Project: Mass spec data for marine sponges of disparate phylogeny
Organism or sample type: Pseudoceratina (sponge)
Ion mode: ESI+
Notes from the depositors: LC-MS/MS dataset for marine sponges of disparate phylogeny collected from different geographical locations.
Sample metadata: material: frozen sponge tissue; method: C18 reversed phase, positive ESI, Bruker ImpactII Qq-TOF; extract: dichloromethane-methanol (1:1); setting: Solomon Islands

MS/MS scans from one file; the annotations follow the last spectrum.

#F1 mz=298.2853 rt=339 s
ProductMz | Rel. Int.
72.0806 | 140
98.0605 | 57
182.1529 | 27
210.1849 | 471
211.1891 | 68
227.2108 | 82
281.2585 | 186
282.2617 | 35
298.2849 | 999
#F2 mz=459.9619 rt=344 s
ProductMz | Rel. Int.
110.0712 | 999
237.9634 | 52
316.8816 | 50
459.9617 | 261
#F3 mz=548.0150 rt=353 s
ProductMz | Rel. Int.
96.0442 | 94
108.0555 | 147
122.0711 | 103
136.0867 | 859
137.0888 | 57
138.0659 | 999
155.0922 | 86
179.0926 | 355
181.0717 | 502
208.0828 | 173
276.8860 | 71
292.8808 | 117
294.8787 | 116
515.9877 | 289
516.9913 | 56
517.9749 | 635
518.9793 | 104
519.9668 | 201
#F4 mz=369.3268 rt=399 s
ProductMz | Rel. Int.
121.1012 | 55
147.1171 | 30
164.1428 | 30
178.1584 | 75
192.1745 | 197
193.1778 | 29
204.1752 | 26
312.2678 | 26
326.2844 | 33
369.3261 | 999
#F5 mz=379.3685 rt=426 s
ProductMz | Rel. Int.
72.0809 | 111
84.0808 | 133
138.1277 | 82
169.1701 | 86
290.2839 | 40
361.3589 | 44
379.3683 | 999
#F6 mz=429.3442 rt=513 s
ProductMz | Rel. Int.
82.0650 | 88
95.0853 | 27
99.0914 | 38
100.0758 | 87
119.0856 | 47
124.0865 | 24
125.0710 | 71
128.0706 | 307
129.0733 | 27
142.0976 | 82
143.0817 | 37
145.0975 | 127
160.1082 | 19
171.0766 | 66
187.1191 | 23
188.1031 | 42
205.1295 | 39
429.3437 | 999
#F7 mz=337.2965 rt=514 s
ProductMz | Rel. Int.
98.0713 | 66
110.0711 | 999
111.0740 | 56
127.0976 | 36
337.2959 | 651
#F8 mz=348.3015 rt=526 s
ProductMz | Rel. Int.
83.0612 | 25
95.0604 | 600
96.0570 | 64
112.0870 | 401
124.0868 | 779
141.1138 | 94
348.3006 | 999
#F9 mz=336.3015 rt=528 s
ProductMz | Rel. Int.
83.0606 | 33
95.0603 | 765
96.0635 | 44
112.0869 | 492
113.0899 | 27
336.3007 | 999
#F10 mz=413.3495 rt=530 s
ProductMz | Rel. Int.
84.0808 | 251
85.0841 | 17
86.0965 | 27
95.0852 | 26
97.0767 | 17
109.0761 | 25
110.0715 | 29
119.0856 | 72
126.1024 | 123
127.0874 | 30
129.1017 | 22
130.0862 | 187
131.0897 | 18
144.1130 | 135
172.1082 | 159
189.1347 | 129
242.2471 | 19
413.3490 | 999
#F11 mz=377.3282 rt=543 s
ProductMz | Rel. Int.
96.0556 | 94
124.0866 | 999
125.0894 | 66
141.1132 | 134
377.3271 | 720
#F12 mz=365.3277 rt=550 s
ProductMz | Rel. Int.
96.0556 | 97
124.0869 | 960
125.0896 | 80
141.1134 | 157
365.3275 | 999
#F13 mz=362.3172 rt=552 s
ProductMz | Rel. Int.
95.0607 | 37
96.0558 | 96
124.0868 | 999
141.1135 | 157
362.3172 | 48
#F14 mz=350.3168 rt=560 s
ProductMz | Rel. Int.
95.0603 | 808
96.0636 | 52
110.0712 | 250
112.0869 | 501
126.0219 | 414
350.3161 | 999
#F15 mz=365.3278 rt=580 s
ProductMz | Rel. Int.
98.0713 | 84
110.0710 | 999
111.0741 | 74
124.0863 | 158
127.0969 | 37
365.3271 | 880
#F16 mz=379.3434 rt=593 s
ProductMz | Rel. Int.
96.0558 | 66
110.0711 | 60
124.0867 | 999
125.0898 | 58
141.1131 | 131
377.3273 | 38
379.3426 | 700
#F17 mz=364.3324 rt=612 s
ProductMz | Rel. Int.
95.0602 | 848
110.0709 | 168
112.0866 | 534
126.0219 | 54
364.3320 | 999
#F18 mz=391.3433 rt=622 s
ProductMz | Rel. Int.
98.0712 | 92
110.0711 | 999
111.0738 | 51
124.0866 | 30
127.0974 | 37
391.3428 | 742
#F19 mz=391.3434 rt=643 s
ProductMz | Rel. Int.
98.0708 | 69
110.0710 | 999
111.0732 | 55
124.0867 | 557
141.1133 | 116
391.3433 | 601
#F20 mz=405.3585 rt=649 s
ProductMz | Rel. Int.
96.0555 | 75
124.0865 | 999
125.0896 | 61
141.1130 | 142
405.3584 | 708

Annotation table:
F1 (298.2853): Ion C17H36N3O+, likely [M+H]+ of C17H35N3O; structure open. Class: Carboximidic acids and derivatives. Estimated probability 0.95.
Annotated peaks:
  298.2849 precursor
  281.2585 C17H33N2O+ (loss of NH3)
  227.2108 C13H27N2O+ (loss of C4H9N)
  210.1849 C13H24NO+ (loss of C4H12N2)
  182.1529 C11H20NO+
  98.0605 C5H8NO+
  72.0806 C4H10N+
F2 (459.9619): Ion C14H16Br2N5O3+, likely [M+H]+ of C14H15Br2N5O3; structure open.
Annotated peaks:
  459.9617 precursor
  316.8816 C10H7Br2O2+
  110.0712 C5H8N3+
Candidates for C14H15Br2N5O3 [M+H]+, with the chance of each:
  N=c1[nH]cc(CCNC(=O)C(Cc2cc(Br)c(O)c(Br)c2)=NO)[nH]1, p=46%
  something else, p=54%
F3 (548.0150): Ion C18H24Br2N5O5+, likely [M+H]+ of C18H23Br2N5O5; structure open.
Annotated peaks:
  515.9877 C17H20Br2N5O4+ (loss of CH4O)
  208.0828 C8H10N5O2+
  181.0717 C7H9N4O2+
  179.0926 C8H11N4O+
  155.0922 C6H11N4O+
  138.0659 C6H8N3O+
  136.0867 C7H10N3+
  122.0711 C6H8N3+
  108.0555 C5H6N3+
  96.0442 C5H6NO+
F4 (369.3268): Ion C25H41N2+, likely [M+H]+ of C25H40N2; structure open. Estimated probability 0.91.
Annotated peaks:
  369.3261 precursor
  326.2844 C23H36N+ (loss of C2H5N)
  312.2678 C22H34N+ (loss of C3H7N)
  204.1752 C14H22N+
  192.1745 C13H22N+
  178.1584 C12H20N+
  164.1428 C11H18N+
  147.1171 C11H15+
  121.1012 C9H13+
Candidates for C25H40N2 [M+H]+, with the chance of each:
  Haliclonadiamine, C1=CC2C(CC3CCCCC32)NCCCNC2CC3CCCCC3C2C=C1, p=7%
  1,4-bis(2-adamantyl)-1,4-diazepane, C1CN(C2C3CC4CC(C3)CC2C4)CCN(C2C3CC4CC(C3)CC2C4)C1, p=5%
  1,3-bis(1-tricyclo[5.3.1.03,9]undecanyl)imidazolidine, C1CC2CC3CC(N4CCN(C56CC7CCCC(C5)C(C7)C6)C4)(C2)CC3C1, p=5%
  something else, p=83%
F5 (379.3685): Ion C24H47N2O+, likely [M+H]+ of C24H46N2O; structure open. Estimated probability 0.72.
Annotated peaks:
  379.3683 precursor
  361.3589 C24H45N2+ (loss of H2O)
  290.2839 C20H36N+ (loss of C4H11NO)
  169.1701 C10H21N2+
  138.1277 C9H16N+
  84.0808 C5H10N+
  72.0809 C4H10N+
F6 (429.3442): Ion C22H45N4O4+, likely [M+H]+ of C22H44N4O4; structure open. Class: Carboxylic acids and derivatives. Estimated probability 0.96.
Annotated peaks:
  429.3437 precursor
  205.1295 C7H17N4O3+
  188.1031 C7H14N3O3+
  187.1191 C7H15N4O2+
  171.0766 C7H11N2O3+
  160.1082 C6H14N3O2+
  145.0975 C6H13N2O2+
  143.0817 C6H11N2O2+
  142.0976 C6H12N3O+
  128.0706 C6H10NO2+
  125.0710 C6H9N2O+
  124.0865 C6H10N3+
  119.0856 C9H11+
  100.0758 C5H10NO+
  99.0914 C5H11N2+
  95.0853 C7H11+
  82.0650 C5H8N+
F7 (337.2965): Ion C19H37N4O+, likely [M+H]+ of C19H36N4O; structure open. Estimated probability 0.98.
Annotated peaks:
  337.2959 precursor
  110.0711 C5H8N3+
  98.0713 C4H8N3+
Candidates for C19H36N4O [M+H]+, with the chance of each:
  CCCCCCCCCCCCCC(=O)NCCc1cnc(N)[nH]1 (in silico), p=14%
  something else, p=86%
F8 (348.3015): Ion C21H38N3O+, likely [M+H]+ of C21H37N3O; structure open.
Annotated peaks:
  348.3006 precursor
  124.0868 C6H10N3+
  112.0870 C5H10N3+
  95.0604 C5H7N2+
F9 (336.3015): Ion C20H38N3O+, likely [M+H]+ of C20H37N3O; structure open. Class: Fatty Acyls. Estimated probability 1.00.
Annotated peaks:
  336.3007 precursor
  112.0869 C5H10N3+
  95.0603 C5H7N2+
  83.0606 C4H7N2+
F10 (413.3495): Ion C22H45N4O3+, likely [M+H]+ of C22H44N4O3; structure open. Class: Carboxylic acids and derivatives.
Annotated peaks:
  413.3490 precursor
  242.2471 C15H32NO+
  189.1347 C7H17N4O2+
  172.1082 C7H14N3O2+
  144.1130 C6H14N3O+
  130.0862 C6H12NO2+
  129.1017 C6H13N2O+
  126.1024 C6H12N3+
  119.0856 C9H11+
  110.0715 C5H8N3+
  109.0761 C6H9N2+
  97.0767 C5H9N2+
  95.0852 C7H11+
  86.0965 C5H12N+
  84.0808 C5H10N+
Candidates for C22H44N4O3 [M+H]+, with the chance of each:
  CCCCCCCCCCCCCCC(=O)NC(CCCCN=C(N)N)C(=O)O (in silico), p=23%
  something else, p=77%
F11 (377.3282): Ion C22H41N4O+, likely [M+H]+ of C22H40N4O; structure open.
Annotated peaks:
  377.3271 precursor
  141.1132 C6H13N4+
  124.0866 C6H10N3+
  96.0556 C4H6N3+
Candidates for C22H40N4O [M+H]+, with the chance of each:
  CCCCCCC=CCCCCCCCC(=O)NCCCc1cnc(N)[nH]1 (in silico), p=21%
  something else, p=79%
F12 (365.3277): Ion C21H41N4O+, likely [M+H]+ of C21H40N4O; structure open. Estimated probability 0.99.
Annotated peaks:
  365.3275 precursor
  141.1134 C6H13N4+
  124.0869 C6H10N3+
  96.0556 C4H6N3+
Candidates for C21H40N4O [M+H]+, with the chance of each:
  CCCCCCCCCCCCCCC(=O)NCCCc1cnc(N)[nH]1 (in silico), p=17%
  something else, p=83%
F13 (362.3172): The ion is C22H40N3O+. Estimated probability 0.91.
Annotated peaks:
  362.3172 precursor
  124.0868 C6H10N3+
  96.0558 C4H6N3+
Candidates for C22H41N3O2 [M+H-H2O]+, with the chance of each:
  2-(hexadecylamino)-3-(1H-imidazol-5-yl)propanoic acid, CCCCCCCCCCCCCCCCNC(Cc1cnc[nH]1)C(=O)O, p=23%
  something else, p=77%
F14 (350.3168): Ion C21H40N3O+, likely [M+H]+ of C21H39N3O; structure open.
Annotated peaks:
  350.3161 precursor
  112.0869 C5H10N3+
  110.0712 C5H8N3+
  95.0603 C5H7N2+
Candidates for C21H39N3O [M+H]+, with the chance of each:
  histamine-C16:0, CCCCCCCCCCCCCCCC(=O)NCCc1ncc[nH]1, p=12%
  something else, p=88%
F15 (365.3278): Ion C21H41N4O+, likely [M+H]+ of C21H40N4O; structure open. Class: Fatty Acyls. Estimated probability 0.95.
Annotated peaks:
  365.3271 precursor
  124.0863 C6H10N3+
  110.0710 C5H8N3+
  98.0713 C4H8N3+
Candidates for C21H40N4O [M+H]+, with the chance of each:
  CCCCCCCCCCCCCCCC(=O)NCCc1cnc(N)[nH]1 (in silico), p=7%
  CCCCCCCCCCCCCCCC(=O)NCc1cnn(C)c1N (in silico), p=3%
  something else, p=90%
F16 (379.3434): Ion C22H43N4O+, likely [M+H]+ of C22H42N4O; structure open. Class: Fatty Acyls.
Annotated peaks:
  379.3426 precursor
  141.1131 C6H13N4+
  124.0867 C6H10N3+
  110.0711 C5H8N3+
  96.0558 C4H6N3+
Candidates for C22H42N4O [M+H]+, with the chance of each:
  CCCCCCCCCCCCCCCC(=O)NCCCc1cnc(N)[nH]1 (in silico), p=20%
  something else, p=80%
F17 (364.3324): Ion C22H42N3O+, likely [M+H]+ of C22H41N3O; structure open. Class: Fatty Acyls.
Annotated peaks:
  364.3320 precursor
  112.0866 C5H10N3+
  110.0709 C5H8N3+
  95.0602 C5H7N2+
F18 (391.3433): Ion C23H43N4O+, likely [M+H]+ of C23H42N4O; structure open.
Annotated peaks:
  391.3428 precursor
  110.0711 C5H8N3+
  98.0712 C4H8N3+
Candidates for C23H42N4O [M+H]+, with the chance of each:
  CCCCCCCCC=CCCCCCCCC(=O)NCCc1cnc(N)[nH]1 (in silico), p=18%
  something else, p=82%
F19 (391.3434): Ion C23H43N4O+, likely [M+H]+ of C23H42N4O; structure open. Estimated probability 0.91.
Annotated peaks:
  391.3433 precursor
  141.1133 C6H13N4+
  124.0867 C6H10N3+
  110.0710 C5H8N3+
  98.0708 C4H8N3+
Candidates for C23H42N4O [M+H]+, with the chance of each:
  CCCCCCCCC=CCCCCCCCC(=O)NCCc1cnc(N)[nH]1 (in silico), p=18%
  something else, p=82%
F20 (405.3585): Ion C24H45N4O+, likely [M+H]+ of C24H44N4O; structure open.
Annotated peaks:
  405.3584 precursor
  141.1130 C6H13N4+
  124.0865 C6H10N3+
  96.0555 C4H6N3+
Candidates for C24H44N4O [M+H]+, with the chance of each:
  CCCCCCCCC=CCCCCCCCC(=O)NCCCc1cnc(N)[nH]1 (in silico), p=20%
  something else, p=80%
